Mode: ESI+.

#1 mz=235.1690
59.0496	6 "C3H7O+"
67.0545	9 "C5H7+"
79.0543	13 "C6H7+"
83.0492	100 "C5H7O+"
107.0854	36 "C8H11+"
109.1011	35 "C8H13+"
119.0855	52 "C9H11+"
137.0960	8 "C9H13O+ (C6H10O lost)"
217.1585	8 "C15H21O+ (H2O lost)"
235.1684	5 "C15H23O2+ (precursor)"
Interpretation: The ion is C15H23O2+. RT = 204 s

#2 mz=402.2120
109.0648	57 "C7H9O+"
109.1011	16 "C8H13+"
133.1010	31 "C10H13+"
135.0804	26 "C9H11O+"
145.1011	12 "C11H13+"
173.1324	34 "C13H17+"
191.1066	18 "C12H15O2+"
191.1429	100 "C13H19O+"
209.1534	44 "C13H21O2+"
225.1468	15
Interpretation: The ion is C19H32NO8+. RT = 205 s

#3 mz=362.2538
67.0545	29 "C5H7+"
76.0395	100 "C2H6NO2+"
81.0699	55 "C6H9+"
95.0854	71 "C7H11+"
109.1011	58 "C8H13+"
180.1017	86 "C10H14NO2+"
233.1897	35 "C16H25O+"
251.2002	69 "C16H27O2+"
308.2210	28 "C18H30NO3+ (3 H2O lost)"
326.2319	54 "C18H32NO4+ (2 H2O lost)"
Interpretation: C18H36NO6+; most likely C18H35NO6 as [M+H]+. No structure assigned. RT = 206 s.
Candidates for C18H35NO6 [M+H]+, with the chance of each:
  16% O=C(O)CNC(=O)CCCCCCCC(O)C(O)CCCCCCO (in silico)
  84% something else

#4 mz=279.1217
61.0400	10
69.0338	34 "C4H5O+"
95.0855	10 "C7H11+"
109.1011	10 "C8H13+"
111.0803	17 "C7H11O+"
139.0753	100 "C8H11O2+"
167.0702	28 "C9H11O3+"
233.1171	17 "C14H17O3+ (CH2O2 lost)"
251.1269	7 "C14H19O4+ (CO lost)"
261.1120	9 "C15H17O4+ (H2O lost)"
Interpretation: Tentative composition C15H19O5+. RT = 206 s

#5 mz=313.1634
81.0699	100 "C6H9+"
105.0697	67 "C8H9+"
123.1166	56 "C9H15+"
147.1167	75 "C11H15+"
149.1324	83 "C11H17+"
159.1167	59 "C12H15+"
161.1323	62 "C12H17+"
185.1323	58 "C14H17+"
213.1272	57 "C15H17O+"
277.1429	65 "C16H21O4+ (2 H2O lost)"
Interpretation: Tentative composition C16H25O6+. RT = 206 s

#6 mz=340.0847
59.0495	21 "C3H7O+"
72.0810	9 "C4H10N+"
123.0440	10 "C7H7O2+"
131.0702	25 "C6H11O3+"
138.0913	9 "C8H12NO+"
161.0595	7 "C10H9O2+"
189.0544	59 "C11H9O3+"
260.1276	100 "C15H18NO3+ (SO3 lost)"
261.1309	10
340.0847	24 "C15H18NO6S+ (precursor)"
Interpretation: C15H18NO6S+; most likely C15H17NO6S as [M+H]+. No structure assigned. Likely class: Organic sulfuric acids and derivatives. RT = 207 s.
Candidates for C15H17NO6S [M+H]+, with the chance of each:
  5% O=C(C=CC=Cc1ccc(OS(=O)(=O)O)c(O)c1)N1CCCC1 (in silico)
  5% O=C(C=CC=Cc1ccc(O)c(OS(=O)(=O)O)c1)N1CCCC1 (in silico)
  90% something else

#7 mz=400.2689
60.0812	15 "C3H10N+"
81.0700	13 "C6H9+"
85.0284	33 "C4H5O2+"
93.0699	11 "C7H9+"
95.0855	15 "C7H11+"
105.0697	11 "C8H9+"
119.0853	17 "C9H11+"
133.1011	12 "C10H13+"
161.1324	29 "C12H17+"
400.2694	100 "C21H38NO6+ (precursor)"
Interpretation: Lipid: CAR 14:2;O2 (C21H37NO6, [M+H]+). RT = 208 s

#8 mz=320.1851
60.0812	5 "C3H10N+"
85.0284	100 "C4H5O2+"
131.0854	6 "C10H11+"
159.0804	97 "C11H11O+"
160.0837	7
169.1223	4
177.0908	14 "C11H13O2+"
261.1116	41 "C15H17O4+ (C3H9N lost)"
262.1150	4
320.1852	31 "C18H26NO4+ (precursor)"
Interpretation: The ion is C18H26NO4+. RT = 208 s

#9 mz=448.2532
95.0855	64 "C7H11+"
107.0855	76 "C8H11+"
119.0854	74 "C9H11+"
121.1011	90 "C9H13+"
123.1167	73 "C9H15+"
133.1011	70 "C10H13+"
135.1167	64 "C10H15+"
159.1168	100 "C12H15+"
175.1480	80 "C13H19+"
193.1588	67 "C13H21O+"
Interpretation: C21H38NO9+; most likely C21H34O9 as [M+NH4]+. No structure assigned. RT = 209 s

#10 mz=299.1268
60.0812	6
85.0284	100 "C4H5O2+"
86.0317	6
107.0490	19 "C7H7O+"
109.1011	10 "C8H13+"
133.0647	23 "C9H9O+"
137.0960	7 "C9H13O+"
157.0496	5 "C7H9O4+"
239.1275	14
263.1063	4 "C18H15O2+ (2 H2O lost)"
Interpretation: The ion is C18H19O4+. RT = 211 s

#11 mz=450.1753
69.0701	4 "C5H9+"
86.0964	14 "C5H12N+"
112.0756	6 "C6H10NO+"
123.0438	5 "C7H7O2+"
152.1069	6 "C9H14NO+"
161.0596	5 "C10H9O2+"
189.0545	66 "C11H9O3+"
274.1432	100 "C16H20NO3+"
275.1476	6
450.1755	25 "C22H28NO9+ (precursor)"
Interpretation: C22H28NO9+; most likely C22H27NO9 as [M+H]+. No structure assigned. RT = 211 s.
Candidates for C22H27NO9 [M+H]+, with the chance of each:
  19% O=C(O)C1OC(Oc2cc(C=CC=CC(=O)N3CCCCC3)ccc2O)C(O)C(O)C1O
  7% O=C(O)C1OC(Oc2ccc(C=CC=CC(=O)N3CCCCC3)cc2O)C(O)C(O)C1O (in silico)
  74% something else

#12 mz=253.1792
71.0493	39 "C4H7O+"
95.0490	39 "C6H7O+"
107.0854	58 "C8H11+"
109.1011	100 "C8H13+"
119.0854	35 "C9H11+"
121.1010	30 "C9H13+"
125.0960	53 "C8H13O+"
135.1167	42 "C10H15+"
147.1167	92 "C11H15+"
153.1273	47 "C10H17O+"
Interpretation: The ion is C15H25O3+. RT = 213 s

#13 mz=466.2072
86.0965	10 "C5H12N+"
107.0854	9 "C8H11+"
109.1012	8 "C8H13+"
137.0596	17 "C8H9O2+"
147.1169	12 "C11H15+"
236.1724	11
237.1852	10 "C15H25O2+"
254.1831	10
290.1747	100 "C17H24NO3+"
291.1511	9
Interpretation: C23H32NO9+; most likely C23H31NO9 as [M+H]+. No structure assigned. RT = 213 s

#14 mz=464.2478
107.0854	52 "C8H11+"
109.1011	43 "C8H13+"
111.0803	45 "C7H11O+"
125.0960	50 "C8H13O+"
147.1167	93 "C11H15+"
153.1273	40 "C10H17O+"
189.1636	43 "C14H21+"
217.1587	61 "C15H21O+"
235.1691	100 "C15H23O2+"
253.1794	87 "C15H25O3+"
Interpretation: C21H38NO10+; most likely C21H34O10 as [M+NH4]+. No structure assigned. RT = 213 s

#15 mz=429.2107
83.0492	82 "C5H7O+"
107.0854	65 "C8H11+"
109.1011	73 "C8H13+"
125.0960	55 "C8H13O+"
147.1167	100 "C11H15+"
153.1273	40 "C10H17O+"
189.1637	38 "C14H21+"
217.1586	78 "C15H21O+"
235.1688	52 "C15H23O2+"
253.1411	42
Interpretation: The ion is C21H33O9+. RT = 213 s

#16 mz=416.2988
60.0812	33 "C3H10N+"
81.0699	19 "C6H9+"
85.0284	100 "C4H5O2+"
95.0854	18 "C7H11+"
107.0854	15 "C8H11+"
109.1011	15 "C8H13+"
123.1167	11 "C9H15+"
125.0960	14 "C8H13O+"
149.1325	21 "C11H17+"
219.1379	14 "C14H19O2+"
Interpretation: Fragments are those of a acylcarnitine. Mass fits CAR 15:1;O2, C22H41NO6, as [M+H]+. Only the carbons, unsaturation and extra oxygens of the chain are known. RT = 214 s

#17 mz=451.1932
81.0699	15 "C6H9+"
107.0854	11 "C8H11+"
119.0854	14 "C9H11+"
133.1010	12 "C10H13+"
135.1167	29 "C10H15+"
189.0544	18 "C11H9O3+"
203.1793	14 "C15H23+"
274.1432	23
275.1618	100 "C15H24NaO3+"
451.1922	15 "C21H32NaO9+ (precursor)"
Interpretation: C21H32NaO9+; most likely C21H32O9 as [M+Na]+. No structure assigned. RT = 215 s

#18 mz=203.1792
81.0700	15 "C6H9+"
95.0854	24 "C7H11+"
105.0698	29 "C8H9+ (C7H14 lost)"
107.0854	21 "C8H11+ (C7H12 lost)"
109.1011	20 "C8H13+ (C7H10 lost)"
119.0855	41 "C9H11+ (C6H12 lost)"
133.1011	44 "C10H13+ (C5H10 lost)"
147.1167	50 "C11H15+ (C4H8 lost)"
161.1324	25 "C12H17+ (C3H6 lost)"
203.1794	100 "C15H23+ (precursor)"
Interpretation: The ion is C15H23+. RT = 216 s

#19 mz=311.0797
85.0284	25
92.0494	22 "C6H6N+"
108.0443	37 "C6H6NO+"
155.0688	5
156.0112	69 "C6H6NO2S+"
156.0767	80 "C6H10N3O2+"
167.1065	9
218.0228	12 "C6H8N3O4S+ (C6H7N lost)"
245.1029	19 "C12H13N4O2+ (H2O2S lost)"
311.0799	100 "C12H15N4O4S+ (precursor)"
Interpretation: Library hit: Sulfadimethoxine; C12H14N4O4S; [M+H]+; c1c(NS(=O)(=O)c2ccc(N)cc2)nc(OC)nc1OC. Ambiguous: Sulfadoxine (COc1ncnc(NS(=O)(=O)c2ccc(N)cc2)c1OC) fits too. RT = 216 s

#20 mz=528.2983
100.0756	10 "C5H10NO+"
161.1324	46 "C12H17+"
255.2104	30 "C19H27+"
353.1779	38 "C19H29O4S+"
412.3207	78
413.3234	12
430.3313	42 "C27H44NO3+ (H2O4S lost)"
510.2881	100 "C27H44NO6S+ (H2O lost)"
511.2908	16
528.2986	40 "C27H46NO7S+ (precursor)"
Interpretation: C27H46NO7S+; most likely C27H45NO7S as [M+H]+. No structure assigned. Likely class: Steroids and steroid derivatives. RT = 216 s

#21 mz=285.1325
85.0284	100 "C4H5O2+"
161.0961	17 "C11H13O+"
165.0545	47 "C9H9O3+"
167.0702	50 "C9H11O3+"
189.0908	16 "C12H13O2+ (C2H8O4 lost)"
207.1014	96 "C12H15O3+ (C2H6O3 lost)"
211.0601	21 "C10H11O5+ (C4H10O lost)"
223.1328	18 "C13H19O3+ (CH2O3 lost)"
249.1120	30 "C14H17O4+ (2 H2O lost)"
267.1223	21 "C14H19O5+ (H2O lost)"
Interpretation: C14H21O6+; most likely C14H20O6 as [M+H]+. No structure assigned. RT = 217 s.
Candidates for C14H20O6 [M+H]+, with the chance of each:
  21% Cc1c(CCCC(C)O)oc(CCC(=O)O)c1C(=O)O
  79% something else

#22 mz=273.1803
57.0703	13 "C4H9+ (*CCCC)"
83.0604	13 "C4H7N2+"
84.0444	23 "C4H6NO+"
101.0709	7 "C4H9N2O+"
127.1117	7 "C8H15O+ (*C(=O)CCCCCCC)"
129.0658	36 "C5H9N2O2+"
130.0498	100 "C5H8NO3+ (*C(CCC(N)=O)C(=O)O)"
144.1382	13 "C8H18NO+ (*NC(=O)CCCCCCC)"
147.0763	30 "C5H11N2O3+ (*NC(CCC(N)=O)C(=O)O)"
230.1175	10
Interpretation: Level 2: C13H24N2O4 | [M+H]+ | CCCCCCCC(=O)NC(CCC(N)=O)C(=O)O No standard was run, so an isomer is possible. RT = 217 s

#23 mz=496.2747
81.0700	32 "C6H9+"
121.1011	56 "C9H13+"
127.0754	32 "C7H11O2+"
139.1117	31 "C9H15O+"
141.0183	32 "C6H5O4+"
145.0858	32 "C7H13O3+"
167.1067	100 "C10H15O2+"
185.1172	53 "C10H17O3+"
249.1847	37 "C16H25O2+"
267.1953	40 "C16H27O3+"
Interpretation: C22H42NO11+; most likely C22H38O11 as [M+NH4]+. No structure assigned. RT = 219 s

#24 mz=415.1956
85.1012	35 "C6H13+"
95.0854	52 "C7H11+"
99.0804	28 "C6H11O+"
107.0490	71 "C7H7O+"
113.0960	54 "C7H13O+"
123.0804	39 "C8H11O+"
161.1325	45 "C12H17+"
175.1481	29 "C13H19+"
221.1535	58 "C14H21O2+"
239.1637	100 "C14H23O3+"
Interpretation: The ion is C20H31O9+. RT = 219 s

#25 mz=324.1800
60.0812	7 "C3H10N+"
61.0401	15
85.0285	100 "C4H5O2+"
125.0234	8 "C6H5O3+"
135.0804	31 "C9H11O+"
163.0755	9 "C10H11O2+"
181.0860	14 "C10H13O3+"
247.1327	6 "C15H19O3+ (C2H7NO2 lost)"
265.1068	20 "C14H17O5+ (C3H9N lost)"
324.1804	32 "C17H26NO5+ (precursor)"
Interpretation: The ion is C17H26NO5+. RT = 220 s

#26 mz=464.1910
84.0808	4
86.0965	3
112.0756	4 "C6H10NO+"
137.0597	14 "C8H9O2+"
152.1069	4 "C9H14NO+"
203.0701	100 "C12H11O3+"
204.0736	6
288.1588	90 "C17H22NO3+"
289.1627	8
464.1916	11 "C23H30NO9+ (precursor)"
Interpretation: C23H30NO9+; most likely C23H29NO9 as [M+H]+. No structure assigned. RT = 220 s.
Candidates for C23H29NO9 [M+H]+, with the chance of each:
  21% COc1cc(C=CC=CC(=O)N2CCCCC2)ccc1OC1OC(C(=O)O)C(O)C(O)C1O (in silico)
  3% COc1ccc(C=CC=CC(=O)N2CCCCC2)cc1OC1OC(C(=O)O)C(O)C(O)C1O (in silico)
  76% something else

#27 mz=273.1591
61.0401	6
84.0809	85 "C5H10N+"
95.0857	4 "C7H11+"
130.0499	11
130.0862	21 "C6H12NO2+"
144.0808	49 "C10H10N+"
210.1278	100 "C15H16N+ (CH5NO2 lost)"
211.1312	9
228.1385	18 "C15H18NO+ (CH3NO lost)"
273.1594	84 "C16H21N2O2+ (precursor)"
Interpretation: C16H21N2O2+; most likely C16H20N2O2 as [M+H]+. No structure assigned. RT = 220 s

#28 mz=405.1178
85.0285	11 "C4H5O2+"
105.0335	17 "C7H5O+"
133.1012	8 "C10H13+"
151.0390	34 "C8H7O3+"
229.0860	100 "C14H13O3+"
230.0893	7
Interpretation: C20H21O9+; most likely C20H20O9 as [M+H]+. No structure assigned. RT = 221 s.
Candidates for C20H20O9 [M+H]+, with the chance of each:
  20% COc1ccc(C(=O)c2ccccc2)c(OC2OC(C(=O)O)C(O)C(O)C2O)c1 (in silico)
  80% something else

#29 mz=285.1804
69.0702	14 "C5H9+"
83.0604	8 "C4H7N2+"
84.0445	20 "C4H6NO+"
85.0285	13 "C4H5O2+"
129.0657	24 "C5H9N2O2+"
130.0499	100 "C5H8NO3+"
139.1117	21 "C9H15O+"
147.0763	37 "C5H11N2O3+"
156.1384	10 "C9H18NO+"
285.1808	17 "C14H25N2O4+ (precursor)"
Interpretation: The ion is C14H25N2O4+. RT = 222 s

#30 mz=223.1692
71.0858	100 "C5H11+"
85.1012	67 "C6H13+"
93.0698	80 "C7H9+"
95.0855	63 "C7H11+"
99.0804	96 "C6H11O+"
107.0855	67 "C8H11+"
113.0960	69 "C7H13O+"
121.1011	67 "C9H13+"
163.1481	62 "C12H19+ (C2H4O2 lost)"
205.1586	63 "C14H21O+ (H2O lost)"
Interpretation: The ion is C14H23O2+. RT = 224 s

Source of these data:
Species: Homo sapiens
Acquired on: Q Exactive
Preparation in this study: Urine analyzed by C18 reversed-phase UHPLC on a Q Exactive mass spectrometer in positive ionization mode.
Sample: clinical group: type 1 diabetes; method: C18 RP-UHPLC positive mode, Q Exactive; material: urine
Project: SEED Grants - - Urine
Tags: GNPS, Urine, SEED Grants, Metabolomics
Repository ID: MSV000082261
